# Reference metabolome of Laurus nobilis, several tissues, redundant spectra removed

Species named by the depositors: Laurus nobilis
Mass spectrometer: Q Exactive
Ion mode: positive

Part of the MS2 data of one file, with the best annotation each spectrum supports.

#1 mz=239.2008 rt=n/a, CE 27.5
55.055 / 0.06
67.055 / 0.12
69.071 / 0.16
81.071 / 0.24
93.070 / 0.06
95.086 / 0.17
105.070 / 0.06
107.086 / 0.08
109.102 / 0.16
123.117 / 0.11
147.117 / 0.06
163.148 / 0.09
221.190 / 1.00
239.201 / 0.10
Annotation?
Likely formula C15H26O2 ([M+H]+, ion C15H27O2+). (p = 0.92).
Fragment ions: m/z 239.201 C15H27O2+ (precursor) | m/z 221.190 C15H25O+ (H2O lost) | m/z 163.148 C12H19+ (C3H8O2 lost) | m/z 123.117 C9H15+ (C6H12O2 lost) | m/z 109.102 C8H13+ (C7H14O2 lost) | m/z 107.086 C8H11+ (C7H16O2 lost) | m/z 105.070 C8H9+ (C7H18O2 lost) | m/z 95.086 C7H11+ (C8H16O2 lost) | m/z 93.070 C7H9+ (C8H18O2 lost) | m/z 81.071 C6H9+ (C9H18O2 lost) | m/z 69.071 C5H9+ (C10H18O2 lost) | m/z 67.055 C5H7+ (C10H20O2 lost) | m/z 55.055 C4H7+ (C11H20O2 lost)

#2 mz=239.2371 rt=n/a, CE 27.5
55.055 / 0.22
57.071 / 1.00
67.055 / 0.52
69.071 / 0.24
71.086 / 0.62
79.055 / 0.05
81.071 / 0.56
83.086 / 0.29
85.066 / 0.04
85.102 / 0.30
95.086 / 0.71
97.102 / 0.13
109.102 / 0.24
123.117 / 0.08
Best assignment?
Ion formula C16H31O+; adduct and structure open. (p = 1.00).
Fragment ions: m/z 123.117 C9H15+ (C7H16O lost) | m/z 109.102 C8H13+ (C8H18O lost) | m/z 97.102 C7H13+ (C9H18O lost) | m/z 95.086 C7H11+ (C9H20O lost) | m/z 85.102 C6H13+ (C10H18O lost) | m/z 83.086 C6H11+ (C10H20O lost) | m/z 81.071 C6H9+ (C10H22O lost) | m/z 79.055 C6H7+ (C10H24O lost) | m/z 71.086 C5H11+ (C11H20O lost) | m/z 69.071 C5H9+ (C11H22O lost) | m/z 67.055 C5H7+ (C11H24O lost) | m/z 57.071 C4H9+ (C12H22O lost) | m/z 55.055 C4H7+ (C12H24O lost)

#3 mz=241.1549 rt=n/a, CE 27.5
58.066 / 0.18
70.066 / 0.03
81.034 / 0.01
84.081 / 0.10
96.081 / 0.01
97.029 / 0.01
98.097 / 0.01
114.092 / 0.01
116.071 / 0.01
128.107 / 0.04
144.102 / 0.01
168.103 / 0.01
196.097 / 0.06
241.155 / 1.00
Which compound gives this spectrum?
Ion formula C12H21N2O3+; adduct and structure open. (p = 1.00).
Fragment ions: m/z 241.155 C12H21N2O3+ (precursor) | m/z 196.097 C10H14NO3+ (C2H7N lost) | m/z 168.103 C9H14NO2+ (C3H7NO lost) | m/z 144.102 C7H14NO2+ (C5H7NO lost) | m/z 128.107 C7H14NO+ (C5H7NO2 lost) | m/z 114.092 C6H12NO+ (C6H9NO2 lost) | m/z 98.097 C6H12N+ (C6H9NO3 lost) | m/z 96.081 C6H10N+ (C6H11NO3 lost) | m/z 84.081 C5H10N+ (C7H11NO3 lost) | m/z 70.066 C4H8N+ (C8H13NO3 lost) | m/z 58.066 C3H8N+ (C9H13NO3 lost)
Possible structures (probability): N,N-dimethyl-prolyl-proline, C[N+]1(C)CCCC1C(=O)N1CCCC1C(=O)O as [M]+: 30% | CN(C)CCC=CC(=O)N1CCCC1C(=O)O as [M+H]+ (in silico): 3% | something else: 67%

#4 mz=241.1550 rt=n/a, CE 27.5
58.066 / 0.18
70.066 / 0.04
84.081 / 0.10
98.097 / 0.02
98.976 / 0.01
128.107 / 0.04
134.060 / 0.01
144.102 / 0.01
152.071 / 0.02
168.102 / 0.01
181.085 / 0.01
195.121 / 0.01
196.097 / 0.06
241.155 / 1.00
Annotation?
Ion formula C12H21N2O3+; adduct and structure open. Likely class: Carboxylic acids and derivatives. (p = 1.00).
Fragment ions: m/z 241.155 C12H21N2O3+ (precursor) | m/z 196.097 C10H14NO3+ (C2H7N lost) | m/z 181.085 C10H13O3+ (C2H8N2 lost) | m/z 168.102 C9H14NO2+ (C3H7NO lost) | m/z 152.071 C8H10NO2+ (C4H11NO lost) | m/z 144.102 C7H14NO2+ (C5H7NO lost) | m/z 128.107 C7H14NO+ (C5H7NO2 lost) | m/z 98.097 C6H12N+ (C6H9NO3 lost) | m/z 84.081 C5H10N+ (C7H11NO3 lost) | m/z 70.066 C4H8N+ (C8H13NO3 lost) | m/z 58.066 C3H8N+ (C9H13NO3 lost)
Possible structures (probability): N,N-dimethyl-prolyl-proline, C[N+]1(C)CCCC1C(=O)N1CCCC1C(=O)O as [M]+: 30% | CN(C)CCC=CC(=O)N1CCCC1C(=O)O as [M+H]+ (in silico): 3% | something else: 67%

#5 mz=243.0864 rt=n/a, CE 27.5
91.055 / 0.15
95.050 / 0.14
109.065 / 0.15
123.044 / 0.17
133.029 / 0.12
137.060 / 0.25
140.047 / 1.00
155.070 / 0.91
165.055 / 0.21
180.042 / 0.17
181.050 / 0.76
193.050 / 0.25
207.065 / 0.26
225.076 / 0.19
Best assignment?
Likely formula C11H14O6 ([M+H]+, ion C11H15O6+). Likely class: Organooxygen compounds. (p = 0.99).
Fragment ions: m/z 225.076 C11H13O5+ (H2O lost) | m/z 207.065 C11H11O4+ (2 H2O lost) | m/z 193.050 C10H9O4+ (CH6O2 lost) | m/z 181.050 C9H9O4+ (C2H6O2 lost) | m/z 180.042 C9H8O4+• | m/z 165.055 C9H9O3+ (C2H6O3 lost) | m/z 155.070 C8H11O3+ (C3H4O3 lost) | m/z 140.047 C7H8O3+• | m/z 137.060 C8H9O2+ (C3H6O4 lost) | m/z 133.029 C8H5O2+ (C3H10O4 lost) | m/z 123.044 C7H7O2+ (C4H8O4 lost) | m/z 109.065 C7H9O+ (C4H6O5 lost) | m/z 95.050 C6H7O+ (C5H8O5 lost) | m/z 91.055 C7H7+ (C4H8O6 lost)
Possible structures for C11H14O6 [M+H]+ (probability): 2,3-dihydroxy-1-(4-hydroxy-3,5-dimethoxyphenyl)propan-1-one, COc1cc(C(=O)C(O)CO)cc(OC)c1O: 48% | methyl 2-hydroxy-2-(4-hydroxy-3,5-dimethoxyphenyl)acetate, COC(=O)C(O)c1cc(OC)c(O)c(OC)c1: 4% | something else: 48%

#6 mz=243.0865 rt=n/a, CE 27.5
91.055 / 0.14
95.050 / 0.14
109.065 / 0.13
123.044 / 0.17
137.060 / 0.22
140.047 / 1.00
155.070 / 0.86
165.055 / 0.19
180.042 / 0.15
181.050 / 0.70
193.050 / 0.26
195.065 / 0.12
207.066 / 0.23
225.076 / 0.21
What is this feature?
Likely formula C11H14O6 ([M+H]+, ion C11H15O6+). (p = 0.99).
Fragment ions: m/z 225.076 C11H13O5+ (H2O lost) | m/z 207.066 C11H11O4+ (2 H2O lost) | m/z 195.065 C10H11O4+ (CH4O2 lost) | m/z 193.050 C10H9O4+ (CH6O2 lost) | m/z 181.050 C9H9O4+ (C2H6O2 lost) | m/z 180.042 C9H8O4+• | m/z 165.055 C9H9O3+ (C2H6O3 lost) | m/z 155.070 C8H11O3+ (C3H4O3 lost) | m/z 140.047 C7H8O3+• | m/z 137.060 C8H9O2+ (C3H6O4 lost) | m/z 123.044 C7H7O2+ (C4H8O4 lost) | m/z 109.065 C7H9O+ (C4H6O5 lost) | m/z 95.050 C6H7O+ (C5H8O5 lost) | m/z 91.055 C7H7+ (C4H8O6 lost)
Possible structures for C11H14O6 [M+H]+ (probability): 2,3-dihydroxy-1-(4-hydroxy-3,5-dimethoxyphenyl)propan-1-one, COc1cc(C(=O)C(O)CO)cc(OC)c1O: 48% | methyl 2-hydroxy-2-(4-hydroxy-3,5-dimethoxyphenyl)acetate, COC(=O)C(O)c1cc(OC)c(O)c(OC)c1: 4% | something else: 48%

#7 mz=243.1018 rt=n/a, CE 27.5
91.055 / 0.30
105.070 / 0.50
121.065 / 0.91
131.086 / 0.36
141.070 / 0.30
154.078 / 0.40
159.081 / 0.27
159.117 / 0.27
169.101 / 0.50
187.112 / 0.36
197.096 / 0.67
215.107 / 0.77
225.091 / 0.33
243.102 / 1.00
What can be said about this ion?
Ion formula C15H15O3+; adduct and structure open. (p = 1.00).
Fragment ions: m/z 243.102 C15H15O3+ (precursor) | m/z 225.091 C15H13O2+ (H2O lost) | m/z 215.107 C14H15O2+ (CO lost) | m/z 197.096 C14H13O+ (CH2O2 lost) | m/z 187.112 C13H15O+ (C2O2 lost) | m/z 169.101 C13H13+ (C2H2O3 lost) | m/z 159.117 C12H15+ (C3O3 lost) | m/z 159.081 C11H11O+ (C4H4O2 lost) | m/z 154.078 C12H10+• | m/z 141.070 C11H9+ (C4H6O3 lost) | m/z 131.086 C10H11+ (C5H4O3 lost) | m/z 121.065 C8H9O+ (C7H6O2 lost) | m/z 105.070 C8H9+ (C7H6O3 lost) | m/z 91.055 C7H7+ (C8H8O3 lost)

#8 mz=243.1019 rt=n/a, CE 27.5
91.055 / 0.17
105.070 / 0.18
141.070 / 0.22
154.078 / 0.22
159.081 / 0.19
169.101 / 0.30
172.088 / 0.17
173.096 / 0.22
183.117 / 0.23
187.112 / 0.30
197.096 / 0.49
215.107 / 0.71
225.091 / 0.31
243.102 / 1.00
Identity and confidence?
Level 3: related to the [M+H-H2O]+ ion of Psilostachyin B, C=C1C(=O)OC2C1CCC(C)=C1CCC(=O)OC12C, with -H2 (-2.0157 Da). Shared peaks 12, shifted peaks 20. That gives C15H15O3+. The link is tentative.
Fragment ions: m/z 243.102 C15H15O3+ (precursor) | m/z 225.091 C15H13O2+ (H2O lost) | m/z 215.107 C14H15O2+ (CO lost) | m/z 197.096 C14H13O+ (CH2O2 lost) | m/z 187.112 C13H15O+ (C2O2 lost) | m/z 173.096 C12H13O+ (C3H2O2 lost) | m/z 169.101 C13H13+ (C2H2O3 lost) | m/z 159.081 C11H11O+ (C4H4O2 lost) | m/z 154.078 C12H10+• | m/z 141.070 C11H9+ (C4H6O3 lost) | m/z 105.070 C8H9+ (C7H6O3 lost) | m/z 91.055 C7H7+ (C8H8O3 lost)

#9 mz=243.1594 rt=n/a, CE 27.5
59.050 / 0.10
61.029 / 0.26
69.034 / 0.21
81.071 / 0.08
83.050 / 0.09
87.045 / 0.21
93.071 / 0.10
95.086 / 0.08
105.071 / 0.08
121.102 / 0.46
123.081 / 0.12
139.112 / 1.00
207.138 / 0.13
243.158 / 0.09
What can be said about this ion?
Likely formula C13H22O4 ([M+H]+, ion C13H23O4+). (p = 0.95).
Fragment ions: m/z 243.158 C13H23O4+ (precursor) | m/z 207.138 C13H19O2+ (2 H2O lost) | m/z 139.112 C9H15O+ (C4H8O3 lost) | m/z 123.081 C8H11O+ (C5H12O3 lost) | m/z 121.102 C9H13+ (C4H10O4 lost) | m/z 105.071 C8H9+ (C5H14O4 lost) | m/z 95.086 C7H11+ (C6H12O4 lost) | m/z 93.071 C7H9+ (C6H14O4 lost) | m/z 87.045 C4H7O2+ (C9H16O2 lost) | m/z 83.050 C5H7O+ (C8H16O3 lost) | m/z 81.071 C6H9+ (C7H14O4 lost) | m/z 69.034 C4H5O+ (C9H18O3 lost) | m/z 61.029 C2H5O2+ (C11H18O2 lost) | m/z 59.050 C3H7O+ (C10H16O3 lost)

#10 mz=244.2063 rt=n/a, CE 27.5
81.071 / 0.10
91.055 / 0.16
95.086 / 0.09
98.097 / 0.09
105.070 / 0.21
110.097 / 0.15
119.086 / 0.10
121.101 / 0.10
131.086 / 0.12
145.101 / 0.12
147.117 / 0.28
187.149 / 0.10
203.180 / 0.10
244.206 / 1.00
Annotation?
Ion formula C17H26N+; adduct and structure open. (p = 0.98).
Fragment ions: m/z 244.206 C17H26N+ (precursor) | m/z 203.180 C15H23+ (C2H3N lost) | m/z 187.149 C14H19+ (C3H7N lost) | m/z 147.117 C11H15+ (C6H11N lost) | m/z 145.101 C11H13+ (C6H13N lost) | m/z 131.086 C10H11+ (C7H15N lost) | m/z 121.101 C9H13+ (C8H13N lost) | m/z 119.086 C9H11+ (C8H15N lost) | m/z 110.097 C7H12N+ (C10H14 lost) | m/z 105.070 C8H9+ (C9H17N lost) | m/z 98.097 C6H12N+ (C11H14 lost) | m/z 95.086 C7H11+ (C10H15N lost) | m/z 91.055 C7H7+ (C10H19N lost) | m/z 81.071 C6H9+ (C11H17N lost)

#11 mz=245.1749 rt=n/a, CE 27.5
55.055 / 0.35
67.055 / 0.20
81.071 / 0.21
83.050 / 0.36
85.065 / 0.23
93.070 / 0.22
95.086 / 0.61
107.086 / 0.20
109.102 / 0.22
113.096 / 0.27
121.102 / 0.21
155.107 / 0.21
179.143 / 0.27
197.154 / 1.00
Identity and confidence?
Ion formula C13H25O4+; adduct and structure open. (p = 0.99).
Fragment ions: m/z 197.154 C12H21O2+ (CH4O2 lost) | m/z 179.143 C12H19O+ (CH6O3 lost) | m/z 155.107 C9H15O2+ (C4H10O2 lost) | m/z 121.102 C9H13+ (C4H12O4 lost) | m/z 113.096 C7H13O+ (C6H12O3 lost) | m/z 109.102 C8H13+ (C5H12O4 lost) | m/z 107.086 C8H11+ (C5H14O4 lost) | m/z 95.086 C7H11+ (C6H14O4 lost) | m/z 93.070 C7H9+ (C6H16O4 lost) | m/z 85.065 C5H9O+ (C8H16O3 lost) | m/z 83.050 C5H7O+ (C8H18O3 lost) | m/z 81.071 C6H9+ (C7H16O4 lost) | m/z 67.055 C5H7+ (C8H18O4 lost) | m/z 55.055 C4H7+ (C9H18O4 lost)

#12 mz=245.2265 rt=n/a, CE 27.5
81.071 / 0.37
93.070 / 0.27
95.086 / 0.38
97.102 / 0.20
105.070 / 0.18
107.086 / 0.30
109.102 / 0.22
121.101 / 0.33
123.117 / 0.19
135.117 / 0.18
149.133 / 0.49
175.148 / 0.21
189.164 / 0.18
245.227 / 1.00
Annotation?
Ion formula C18H29+; adduct and structure open. (p = 1.00).
Fragment ions: m/z 245.227 C18H29+ (precursor) | m/z 189.164 C14H21+ (C4H8 lost) | m/z 175.148 C13H19+ (C5H10 lost) | m/z 149.133 C11H17+ (C7H12 lost) | m/z 135.117 C10H15+ (C8H14 lost) | m/z 123.117 C9H15+ (C9H14 lost) | m/z 121.101 C9H13+ (C9H16 lost) | m/z 109.102 C8H13+ (C10H16 lost) | m/z 107.086 C8H11+ (C10H18 lost) | m/z 105.070 C8H9+ (C10H20 lost) | m/z 97.102 C7H13+ (C11H16 lost) | m/z 95.086 C7H11+ (C11H18 lost) | m/z 93.070 C7H9+ (C11H20 lost) | m/z 81.071 C6H9+ (C12H20 lost)

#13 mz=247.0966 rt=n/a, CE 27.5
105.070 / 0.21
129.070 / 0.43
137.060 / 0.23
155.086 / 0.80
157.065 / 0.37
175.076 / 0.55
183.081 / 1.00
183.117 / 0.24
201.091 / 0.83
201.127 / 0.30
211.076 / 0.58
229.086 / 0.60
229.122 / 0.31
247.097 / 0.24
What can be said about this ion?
Ion formula C14H15O4+; adduct and structure open. (p = 0.99).
Fragment ions: m/z 247.097 C14H15O4+ (precursor) | m/z 229.086 C14H13O3+ (H2O lost) | m/z 211.076 C14H11O2+ (2 H2O lost) | m/z 201.091 C13H13O2+ (CH2O2 lost) | m/z 183.081 C13H11O+ (CH2O2 + H2O lost) | m/z 175.076 C11H11O2+ (C3H4O2 lost) | m/z 157.065 C11H9O+ (C3H6O3 lost) | m/z 155.086 C12H11+ (C2H4O4 lost) | m/z 137.060 C8H9O2+ (C6H6O2 lost) | m/z 129.070 C10H9+ (C4H6O4 lost) | m/z 105.070 C8H9+ (C6H6O4 lost)
Possible structures for C14H14O4 [M+H]+ (probability): 2-[[4-(2-carboxyprop-2-enyl)phenyl]methyl]prop-2-enoic acid, C=C(Cc1ccc(CC(=C)C(=O)O)cc1)C(=O)O: 6% | 2-[[3-(2-carboxyprop-2-enyl)phenyl]methyl]prop-2-enoic acid, C=C(Cc1cccc(CC(=C)C(=O)O)c1)C(=O)O: 6% | something else: 88%

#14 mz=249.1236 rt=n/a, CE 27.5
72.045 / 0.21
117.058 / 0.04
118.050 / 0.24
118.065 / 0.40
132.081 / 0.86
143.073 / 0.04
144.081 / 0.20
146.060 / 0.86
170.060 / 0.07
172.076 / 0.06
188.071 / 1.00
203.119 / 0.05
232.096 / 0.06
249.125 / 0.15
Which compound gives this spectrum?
Level 3: related to the [M+H]+ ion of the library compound, CC(NC(Cc1c[nH]c2ccccc12)C(=O)O)C(O)O, with -CH2O (-30.0106 Da). 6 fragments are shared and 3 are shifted. Ion C13H17N2O3+, neutral C13H16N2O3. The formula is firmer than the structure.
Fragment ions: m/z 249.125 C13H17N2O3+ (precursor) | m/z 203.119 C12H15N2O+ (CH2O2 lost) | m/z 188.071 C11H10NO2+ (C2H7NO lost) | m/z 170.060 C11H8NO+ (C2H9NO2 lost) | m/z 146.060 C9H8NO+ (C4H9NO2 lost) | m/z 144.081 C10H10N+ (C3H7NO3 lost) | m/z 132.081 C9H10N+ (C4H7NO3 lost) | m/z 118.065 C8H8N+ (C5H9NO3 lost) | m/z 118.050 C4H8NO3+ (C9H9N lost) | m/z 72.045 C3H6NO+ (C10H11NO2 lost)

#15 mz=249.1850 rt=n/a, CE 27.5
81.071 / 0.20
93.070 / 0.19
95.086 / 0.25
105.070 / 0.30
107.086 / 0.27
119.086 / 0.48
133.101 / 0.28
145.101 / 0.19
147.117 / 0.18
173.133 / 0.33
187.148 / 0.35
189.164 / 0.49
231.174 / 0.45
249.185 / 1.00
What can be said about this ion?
Ion formula C16H25O2+; adduct and structure open. (p = 1.00).
Fragment ions: m/z 249.185 C16H25O2+ (precursor) | m/z 231.174 C16H23O+ (H2O lost) | m/z 189.164 C14H21+ (C2H4O2 lost) | m/z 187.148 C14H19+ (C2H6O2 lost) | m/z 173.133 C13H17+ (C3H8O2 lost) | m/z 147.117 C11H15+ (C5H10O2 lost) | m/z 145.101 C11H13+ (C5H12O2 lost) | m/z 133.101 C10H13+ (C6H12O2 lost) | m/z 119.086 C9H11+ (C7H14O2 lost) | m/z 107.086 C8H11+ (C8H14O2 lost) | m/z 105.070 C8H9+ (C8H16O2 lost) | m/z 95.086 C7H11+ (C9H14O2 lost) | m/z 93.070 C7H9+ (C9H16O2 lost) | m/z 81.071 C6H9+ (C10H16O2 lost)

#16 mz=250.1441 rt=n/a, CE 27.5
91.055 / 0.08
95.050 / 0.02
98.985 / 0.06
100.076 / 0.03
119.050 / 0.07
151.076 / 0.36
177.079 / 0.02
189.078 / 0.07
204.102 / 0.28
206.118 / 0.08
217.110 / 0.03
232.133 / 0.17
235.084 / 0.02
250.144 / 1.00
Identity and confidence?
Ion formula C14H20NO3+; adduct and structure open. (p = 0.99).
Fragment ions: m/z 250.144 C14H20NO3+ (precursor) | m/z 232.133 C14H18NO2+ (H2O lost) | m/z 206.118 C12H16NO2+ (C2H4O lost) | m/z 204.102 C12H14NO2+ (C2H6O lost) | m/z 189.078 C11H11NO2+• | m/z 151.076 C9H11O2+ (C5H9NO lost) | m/z 119.050 C8H7O+ (C6H13NO2 lost) | m/z 100.076 C5H10NO+ (C9H10O2 lost) | m/z 95.050 C6H7O+ (C8H13NO2 lost) | m/z 91.055 C7H7+ (C7H13NO3 lost)

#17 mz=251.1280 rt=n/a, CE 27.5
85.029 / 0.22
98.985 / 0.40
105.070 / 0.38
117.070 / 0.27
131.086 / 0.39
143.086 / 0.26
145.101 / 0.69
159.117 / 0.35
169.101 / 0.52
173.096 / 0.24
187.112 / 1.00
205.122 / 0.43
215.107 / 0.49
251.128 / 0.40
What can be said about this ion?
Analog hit: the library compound | C=C1C(=O)OC2C1CCC(C)C(CCC(=O)O)C2(C)O | [M+H-H2O]+ | delta -14.0157 | -CH2. (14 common, 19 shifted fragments) That gives C14H19O4+. The link is tentative.
Fragment ions: m/z 251.128 C14H19O4+ (precursor) | m/z 215.107 C14H15O2+ (2 H2O lost) | m/z 205.122 C13H17O2+ (CH2O2 lost) | m/z 187.112 C13H15O+ (CH2O2 + H2O lost) | m/z 173.096 C12H13O+ (C2H6O3 lost) | m/z 169.101 C13H13+ (CH6O4 lost) | m/z 159.117 C12H15+ (C2H4O4 lost) | m/z 145.101 C11H13+ (C3H6O4 lost) | m/z 143.086 C11H11+ (C3H8O4 lost) | m/z 131.086 C10H11+ (C4H8O4 lost) | m/z 117.070 C9H9+ (C5H10O4 lost) | m/z 105.070 C8H9+ (C6H10O4 lost)

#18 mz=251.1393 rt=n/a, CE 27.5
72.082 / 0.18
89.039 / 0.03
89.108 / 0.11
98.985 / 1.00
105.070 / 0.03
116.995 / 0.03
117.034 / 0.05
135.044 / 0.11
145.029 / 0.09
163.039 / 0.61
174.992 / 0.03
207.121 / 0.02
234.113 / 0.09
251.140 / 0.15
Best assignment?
Not annotated.

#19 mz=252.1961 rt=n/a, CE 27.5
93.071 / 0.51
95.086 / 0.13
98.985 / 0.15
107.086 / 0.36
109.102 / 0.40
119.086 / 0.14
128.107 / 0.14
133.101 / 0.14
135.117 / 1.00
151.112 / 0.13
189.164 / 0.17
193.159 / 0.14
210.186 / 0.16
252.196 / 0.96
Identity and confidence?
Ion formula C15H26NO2+; adduct and structure open. (p = 0.99).
Fragment ions: m/z 252.196 C15H26NO2+ (precursor) | m/z 210.186 C13H24NO+ (C2H2O lost) | m/z 193.159 C13H21O+ (C2H5NO lost) | m/z 189.164 C14H21+ (CH5NO2 lost) | m/z 151.112 C10H15O+ (C5H11NO lost) | m/z 135.117 C10H15+ (C5H11NO2 lost) | m/z 133.101 C10H13+ (C5H13NO2 lost) | m/z 128.107 C7H14NO+ (C8H12O lost) | m/z 119.086 C9H11+ (C6H15NO2 lost) | m/z 109.102 C8H13+ (C7H13NO2 lost) | m/z 107.086 C8H11+ (C7H15NO2 lost) | m/z 95.086 C7H11+ (C8H15NO2 lost) | m/z 93.071 C7H9+ (C8H17NO2 lost)

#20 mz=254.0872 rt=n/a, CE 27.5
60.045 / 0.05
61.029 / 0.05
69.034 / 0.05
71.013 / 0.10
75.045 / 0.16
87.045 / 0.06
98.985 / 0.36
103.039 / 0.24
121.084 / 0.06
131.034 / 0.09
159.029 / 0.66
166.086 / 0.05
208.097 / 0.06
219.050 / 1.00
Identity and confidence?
Likely formula C8H12O8 ([M+NH4]+, ion C8H16NO8+). (p = 0.95).
Fragment ions: m/z 219.050 C8H11O7+ (H2O + NH3 lost) | m/z 159.029 C6H7O5+ (C2H9NO3 lost) | m/z 131.034 C5H7O4+ (C3H9NO4 lost) | m/z 103.039 C4H7O3+ (C4H9NO5 lost) | m/z 87.045 C4H7O2+ (C4H9NO6 lost) | m/z 75.045 C3H7O2+ (C5H9NO6 lost) | m/z 71.013 C3H3O2+ (C5H13NO6 lost) | m/z 69.034 C4H5O+ (C4H11NO7 lost) | m/z 61.029 C2H5O2+ (C6H11NO6 lost)
Possible structures for C8H12O8 [M+NH4]+ (probability): COC(=O)C(O)C(O)(C(=O)OC)C(=O)OC (in silico): 13% | COC(=O)C(O)C(O)(CC(=O)O)C(=O)OC: 9% | something else: 78%
